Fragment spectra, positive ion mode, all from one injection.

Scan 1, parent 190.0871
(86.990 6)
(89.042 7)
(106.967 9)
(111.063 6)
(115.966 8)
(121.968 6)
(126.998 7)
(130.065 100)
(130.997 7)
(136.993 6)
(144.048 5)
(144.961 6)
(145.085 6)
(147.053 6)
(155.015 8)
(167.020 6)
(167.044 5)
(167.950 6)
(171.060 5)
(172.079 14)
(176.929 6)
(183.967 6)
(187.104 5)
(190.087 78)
Likely formula C11H11NO2 ([M+H]+, ion C11H12NO2+). RT 3.5 min.
Peaks: 130.065: C9H8N+; 190.087: C11H12NO2+ (precursor)
Possible structures for C11H11NO2 [M+H]+ (probability): Indole-3-propionic acid, O=C(O)CCc1c[nH]c2ccccc12 0.29; none of these 0.71

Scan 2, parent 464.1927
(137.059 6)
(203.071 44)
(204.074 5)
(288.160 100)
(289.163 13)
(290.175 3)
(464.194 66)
Likely formula C23H29NO9 ([M+H]+, ion C23H30NO9+). RT 3.6 min.
Peaks: 137.059: C8H9O2+; 203.071: C12H11O3+; 288.160: C17H22NO3+; 464.194: C23H30NO9+ (precursor)
Possible structures for C23H29NO9 [M+H]+ (probability): COc1cc(C=CC=CC(=O)N2CCCCC2)ccc1OC1OC(C(=O)O)C(O)C(O)C1O (in silico) 0.20; none of these 0.80

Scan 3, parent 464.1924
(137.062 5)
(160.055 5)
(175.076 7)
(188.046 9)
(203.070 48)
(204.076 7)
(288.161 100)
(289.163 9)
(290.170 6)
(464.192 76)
Likely formula C23H29NO9 ([M+H]+, ion C23H30NO9+). RT 3.6 min.
Peaks: 175.076: C11H11O2+; 203.070: C12H11O3+; 288.161: C17H22NO3+; 464.192: C23H30NO9+ (precursor)
Possible structures for C23H29NO9 [M+H]+ (probability): COc1cc(C=CC=CC(=O)N2CCCCC2)ccc1OC1OC(C(=O)O)C(O)C(O)C1O (in silico) 0.21; COc1ccc(C=CC=CC(=O)N2CCCCC2)cc1OC1OC(C(=O)O)C(O)C(O)C1O (in silico) 0.03; none of these 0.76

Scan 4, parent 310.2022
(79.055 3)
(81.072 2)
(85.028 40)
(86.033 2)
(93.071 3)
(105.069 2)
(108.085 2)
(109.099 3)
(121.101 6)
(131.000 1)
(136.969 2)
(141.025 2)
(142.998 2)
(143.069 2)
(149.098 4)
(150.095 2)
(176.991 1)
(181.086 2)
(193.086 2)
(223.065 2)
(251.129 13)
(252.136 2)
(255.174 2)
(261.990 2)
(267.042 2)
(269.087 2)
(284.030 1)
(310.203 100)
Ion formula C17H28NO4+; adduct and structure open. RT 3.7 min.
Peaks: 79.055: C6H7+; 85.028: C4H5O2+; 93.071: C7H9+; 105.069: C8H9+; 121.101: C9H13+; 149.098: C10H13O+; 193.086: C11H13O3+; 251.129: C14H19O4+; 310.203: C17H28NO4+ (precursor)

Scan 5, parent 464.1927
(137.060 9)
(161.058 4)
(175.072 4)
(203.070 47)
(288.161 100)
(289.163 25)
Likely formula C23H29NO9 ([M+H]+, ion C23H30NO9+). RT 3.8 min.
Peaks: 137.060: C8H9O2+; 203.070: C12H11O3+; 288.161: C17H22NO3+
Possible structures for C23H29NO9 [M+H]+ (probability): COc1cc(C=CC=CC(=O)N2CCCCC2)ccc1OC1OC(C(=O)O)C(O)C(O)C1O (in silico) 0.21; COc1ccc(C=CC=CC(=O)N2CCCCC2)cc1OC1OC(C(=O)O)C(O)C(O)C1O (in silico) 0.03; none of these 0.76

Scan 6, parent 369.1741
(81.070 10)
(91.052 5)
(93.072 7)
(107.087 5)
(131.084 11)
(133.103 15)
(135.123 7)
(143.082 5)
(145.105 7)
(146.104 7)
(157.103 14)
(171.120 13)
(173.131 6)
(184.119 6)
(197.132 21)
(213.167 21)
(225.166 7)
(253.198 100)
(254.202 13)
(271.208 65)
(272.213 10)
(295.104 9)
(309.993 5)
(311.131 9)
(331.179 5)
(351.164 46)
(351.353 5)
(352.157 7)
C19H28O5S, [M+H]+: dehydroepiandrosterone sulfate or an isomer (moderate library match). CC12CCC3C(CC=C4CC(OS(=O)(=O)O)CCC43C)C1CCC2=O. RT 4.3 min.
Peaks: 133.103: C10H13+; 145.105: C8H17S+; 157.103: C12H13+; 171.120: C10H19S+; 197.132: C15H17+; 213.167: C13H25S+; 225.166: C17H21+; 253.198: C16H29S+; 271.208: C19H27O+; 311.131: C16H23O4S+; 351.164: C19H27O4S+

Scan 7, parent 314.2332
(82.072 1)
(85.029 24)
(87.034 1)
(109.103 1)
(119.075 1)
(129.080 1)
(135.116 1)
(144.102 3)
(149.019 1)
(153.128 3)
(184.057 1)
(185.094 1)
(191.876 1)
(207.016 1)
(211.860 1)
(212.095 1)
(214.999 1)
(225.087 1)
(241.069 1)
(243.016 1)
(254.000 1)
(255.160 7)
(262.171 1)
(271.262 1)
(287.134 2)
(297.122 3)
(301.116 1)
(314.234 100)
Level 3: CAR 10:1 | C17H31NO4 | [M+H]+. RT 4.4 min.
Peaks: 85.029: C4H5O2+; 135.116: C10H15+; 144.102: C7H14NO2+; 153.128: C10H17O+; 255.160: C14H23O4+; 314.234: C17H32NO4+ (precursor)

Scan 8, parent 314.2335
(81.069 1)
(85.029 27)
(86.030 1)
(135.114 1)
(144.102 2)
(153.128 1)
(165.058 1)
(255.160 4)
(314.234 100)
[M+H]+ of CAR 10:1, C17H31NO4 (rule-based lipid annotation). RT 4.4 min.
Peaks: 85.029: C4H5O2+; 144.102: C7H14NO2+; 255.160: C14H23O4+; 314.234: C17H32NO4+ (precursor)

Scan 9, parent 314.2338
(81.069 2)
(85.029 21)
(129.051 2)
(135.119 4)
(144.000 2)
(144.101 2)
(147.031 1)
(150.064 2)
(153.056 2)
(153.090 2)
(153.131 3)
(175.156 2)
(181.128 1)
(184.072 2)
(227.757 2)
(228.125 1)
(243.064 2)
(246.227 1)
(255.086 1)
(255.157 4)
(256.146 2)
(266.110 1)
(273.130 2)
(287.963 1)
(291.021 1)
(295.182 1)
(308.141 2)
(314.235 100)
acylcarnitine; CAR 10:1; C17H31NO4; [M+H]+. RT 4.4 min.
Peaks: 81.069: C6H9+; 85.029: C4H5O2+; 144.101: C7H14NO2+; 153.056: C8H9O3+; 228.125: C11H18NO4+; 314.235: C17H32NO4+ (precursor)

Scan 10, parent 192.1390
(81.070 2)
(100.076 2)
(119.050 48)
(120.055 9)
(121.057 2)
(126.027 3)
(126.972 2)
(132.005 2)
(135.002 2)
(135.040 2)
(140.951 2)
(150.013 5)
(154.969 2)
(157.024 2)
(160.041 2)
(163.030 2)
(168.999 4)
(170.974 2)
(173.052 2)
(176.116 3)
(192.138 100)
Ion formula C12H18NO+; adduct and structure open. RT 4.5 min.
Peaks: 81.070: C6H9+; 100.076: C5H10NO+; 119.050: C8H7O+; 192.138: C12H18NO+ (precursor)

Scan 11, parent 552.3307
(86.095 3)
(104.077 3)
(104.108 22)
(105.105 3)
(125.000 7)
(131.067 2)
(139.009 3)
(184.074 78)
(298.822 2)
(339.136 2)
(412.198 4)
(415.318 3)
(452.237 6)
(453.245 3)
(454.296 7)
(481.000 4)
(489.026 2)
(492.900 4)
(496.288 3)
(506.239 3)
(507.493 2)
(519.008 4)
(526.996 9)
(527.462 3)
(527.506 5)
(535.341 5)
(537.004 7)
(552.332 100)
Ion formula C26H51NO9P+; adduct and structure open. RT 4.8 min.
Peaks: 104.108: C5H14NO+; 125.000: C2H6O4P+; 184.074: C5H15NO4P+; 454.296: C21H45NO7P+; 552.332: C26H51NO9P+ (precursor)

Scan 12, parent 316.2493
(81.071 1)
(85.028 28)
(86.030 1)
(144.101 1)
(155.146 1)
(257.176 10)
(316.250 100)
Fragments are those of a acylcarnitine. Mass fits CAR 10:0, C17H33NO4, as [M+H]+. RT 4.8 min.
Peaks: 85.028: C4H5O2+; 257.176: C14H25O4+; 316.250: C17H34NO4+ (precursor)

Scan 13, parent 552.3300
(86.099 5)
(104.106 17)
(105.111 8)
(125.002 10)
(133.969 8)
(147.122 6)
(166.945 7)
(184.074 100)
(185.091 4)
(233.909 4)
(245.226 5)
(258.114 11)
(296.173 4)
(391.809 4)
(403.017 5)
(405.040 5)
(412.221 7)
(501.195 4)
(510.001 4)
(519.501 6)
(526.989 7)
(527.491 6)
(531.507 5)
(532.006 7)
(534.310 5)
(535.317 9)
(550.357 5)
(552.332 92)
Ion formula C26H51NO9P+; adduct and structure open. RT 4.9 min.
Peaks: 104.106: C5H14NO+; 184.074: C5H15NO4P+; 245.226: C18H29+; 258.114: C15H16NO3+; 552.332: C26H51NO9P+ (precursor)

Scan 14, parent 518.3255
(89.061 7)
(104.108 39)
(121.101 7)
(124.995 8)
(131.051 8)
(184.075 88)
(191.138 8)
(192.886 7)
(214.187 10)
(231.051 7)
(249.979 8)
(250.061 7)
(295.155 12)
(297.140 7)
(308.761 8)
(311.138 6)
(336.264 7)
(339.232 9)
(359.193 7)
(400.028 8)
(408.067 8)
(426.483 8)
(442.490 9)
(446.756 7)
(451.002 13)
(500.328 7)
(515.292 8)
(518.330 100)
Lipid: LPC 18:3 (C26H48NO7P, [M+H]+). RT 5.2 min.
Peaks: 104.108: C5H14NO+; 121.101: C9H13+; 518.330: C26H49NO7P+ (precursor)

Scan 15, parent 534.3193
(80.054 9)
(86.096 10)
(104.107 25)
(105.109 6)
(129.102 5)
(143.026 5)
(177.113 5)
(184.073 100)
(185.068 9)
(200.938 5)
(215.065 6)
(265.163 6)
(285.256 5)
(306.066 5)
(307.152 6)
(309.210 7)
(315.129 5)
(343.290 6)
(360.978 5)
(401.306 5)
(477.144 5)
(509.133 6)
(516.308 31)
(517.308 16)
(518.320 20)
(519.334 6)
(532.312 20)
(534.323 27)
Ion formula C26H49NO8P+; adduct and structure open. RT 5.2 min.
Peaks: 86.096: C5H12N+; 104.107: C5H14NO+; 177.113: C8H17O4+; 184.073: C5H15NO4P+; 285.256: C21H33+; 516.308: C26H47NO7P+; 534.323: C26H49NO8P+ (precursor)

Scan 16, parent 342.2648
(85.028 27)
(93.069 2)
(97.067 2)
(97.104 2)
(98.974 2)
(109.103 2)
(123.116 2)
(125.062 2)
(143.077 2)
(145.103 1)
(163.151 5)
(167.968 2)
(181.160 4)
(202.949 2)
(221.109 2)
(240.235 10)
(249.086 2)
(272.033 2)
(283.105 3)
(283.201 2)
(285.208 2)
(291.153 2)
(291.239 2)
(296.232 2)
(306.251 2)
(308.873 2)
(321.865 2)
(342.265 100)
Ion formula C19H36NO4+; adduct and structure open. RT 5.4 min.
Peaks: 85.028: C4H5O2+; 93.069: C7H9+; 123.116: C9H15+; 181.160: C12H21O+; 285.208: C16H29O4+; 342.265: C19H36NO4+ (precursor)

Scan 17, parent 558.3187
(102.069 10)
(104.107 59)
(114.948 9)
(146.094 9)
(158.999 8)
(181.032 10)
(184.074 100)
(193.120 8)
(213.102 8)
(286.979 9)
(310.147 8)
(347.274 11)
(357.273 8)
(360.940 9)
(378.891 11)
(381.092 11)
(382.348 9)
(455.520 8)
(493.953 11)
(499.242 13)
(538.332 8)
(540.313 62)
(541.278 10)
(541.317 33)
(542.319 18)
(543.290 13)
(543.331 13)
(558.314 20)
Ion formula C26H50NNaO8P+; adduct and structure open. Likely class: Glycerophospholipids. Another ion of the same compound would help confirm this. RT 5.4 min.
Peaks: 104.107: C5H14NO+; 146.094: C8H13NNa+; 193.120: C10H18NaO2+; 382.348: C25H45NNa+; 499.242: C23H41NaO8P+; 558.314: C26H50NNaO8P+ (precursor)

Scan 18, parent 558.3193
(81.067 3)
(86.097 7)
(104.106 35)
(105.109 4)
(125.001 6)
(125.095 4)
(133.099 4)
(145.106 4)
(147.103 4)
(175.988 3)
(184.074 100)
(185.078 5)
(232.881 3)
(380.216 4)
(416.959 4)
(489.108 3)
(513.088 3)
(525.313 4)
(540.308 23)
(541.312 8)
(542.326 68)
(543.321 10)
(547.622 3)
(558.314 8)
Ion formula C26H50NNaO8P+; adduct and structure open. Another ion of the same compound would help confirm this. RT 5.4 min.
Peaks: 86.097: C5H12N+; 540.308: C26H48NNaO7P+; 558.314: C26H50NNaO8P+ (precursor)

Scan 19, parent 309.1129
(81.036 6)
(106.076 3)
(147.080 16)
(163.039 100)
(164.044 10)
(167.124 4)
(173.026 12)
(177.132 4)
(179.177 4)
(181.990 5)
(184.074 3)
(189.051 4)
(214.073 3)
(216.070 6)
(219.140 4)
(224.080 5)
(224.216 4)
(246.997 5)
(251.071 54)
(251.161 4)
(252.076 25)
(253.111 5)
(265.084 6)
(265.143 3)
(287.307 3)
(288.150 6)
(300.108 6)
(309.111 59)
Likely formula C19H16O4 ([M+H]+, ion C19H17O4+). Likely class: Coumarins and derivatives. RT 5.5 min.
Peaks: 147.080: C10H11O+; 163.039: C9H7O3+; 251.071: C16H11O3+; 309.111: C19H17O4+ (precursor)
Possible structures for C19H16O4 [M+H]+ (probability): Warfarin, CC(=O)CC(c1ccccc1)c1c(O)oc2ccccc2c1=O 0.27; 4-hydroxy-3-(3-hydroxy-1-phenylbut-3-enyl)chromen-2-one, C=C(O)CC(c1ccccc1)c1c(O)c2ccccc2oc1=O 0.07; 3-hydroxy-4-(3-oxo-1-phenylbutyl)chromen-2-one, CC(=O)CC(c1ccccc1)c1c(O)c(=O)oc2ccccc12 0.04; none of these 0.62

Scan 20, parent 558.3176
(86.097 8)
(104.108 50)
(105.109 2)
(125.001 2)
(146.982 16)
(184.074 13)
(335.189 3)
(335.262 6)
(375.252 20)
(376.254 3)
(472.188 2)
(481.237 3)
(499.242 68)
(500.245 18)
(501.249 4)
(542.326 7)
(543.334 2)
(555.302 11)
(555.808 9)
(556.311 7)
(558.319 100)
Lipid PC 18:1 (C26H50NO8P, [M+Na]+); chains and positions are not fixed. RT 5.5 min.
Peaks: 86.097: C5H12N+; 104.108: C5H14NO+; 146.982: C2H5NaO4P+; 499.242: C23H41NaO8P+; 558.319: C26H50NNaO8P+ (precursor)

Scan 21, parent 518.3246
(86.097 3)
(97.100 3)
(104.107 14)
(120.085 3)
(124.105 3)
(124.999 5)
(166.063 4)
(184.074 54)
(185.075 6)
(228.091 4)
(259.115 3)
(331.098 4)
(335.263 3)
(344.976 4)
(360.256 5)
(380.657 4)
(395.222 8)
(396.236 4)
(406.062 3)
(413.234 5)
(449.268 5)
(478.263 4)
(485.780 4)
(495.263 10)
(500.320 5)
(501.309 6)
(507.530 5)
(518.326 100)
LPC 18:3, C26H48NO7P, [M+H]+; lysophosphatidylcholine by its class-specific fragments. RT 5.5 min.
Peaks: 86.097: C5H12N+; 104.107: C5H14NO+; 166.063: C5H13NO3P+; 184.074: C5H15NO4P+; 395.222: C18H36O7P+; 449.268: C22H42O7P+; 518.326: C26H49NO7P+ (precursor)

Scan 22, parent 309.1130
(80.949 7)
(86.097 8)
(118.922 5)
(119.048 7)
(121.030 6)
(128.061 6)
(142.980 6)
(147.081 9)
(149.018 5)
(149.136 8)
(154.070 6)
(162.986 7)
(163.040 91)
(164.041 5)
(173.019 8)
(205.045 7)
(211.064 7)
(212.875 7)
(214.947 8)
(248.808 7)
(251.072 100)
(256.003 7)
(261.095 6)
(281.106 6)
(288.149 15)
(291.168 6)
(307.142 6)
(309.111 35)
Likely formula C19H16O4 ([M+H]+, ion C19H17O4+). Likely class: Coumarins and derivatives. RT 5.5 min.
Peaks: 119.048: C8H7O+; 121.030: C7H5O2+; 147.081: C10H11O+; 163.040: C9H7O3+; 251.072: C16H11O3+; 309.111: C19H17O4+ (precursor)
Possible structures for C19H16O4 [M+H]+ (probability): Warfarin, CC(=O)CC(c1ccccc1)c1c(O)oc2ccccc2c1=O 0.25; 4-hydroxy-3-(3-hydroxy-1-phenylbut-3-enyl)chromen-2-one, C=C(O)CC(c1ccccc1)c1c(O)c2ccccc2oc1=O 0.03; 3-hydroxy-4-(3-oxo-1-phenylbutyl)chromen-2-one, CC(=O)CC(c1ccccc1)c1c(O)c(=O)oc2ccccc12 0.03; none of these 0.69

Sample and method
Sample origin: Homo sapiens
Mass spectrometer: maXis 4G
Preparation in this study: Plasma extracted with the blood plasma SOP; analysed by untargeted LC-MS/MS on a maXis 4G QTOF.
Material: blood plasma
Clinical group: healthy
Dataset: Nobel twin study blood plasma
Tags: blood, serum, twins, NAFLD, Cirrhosis
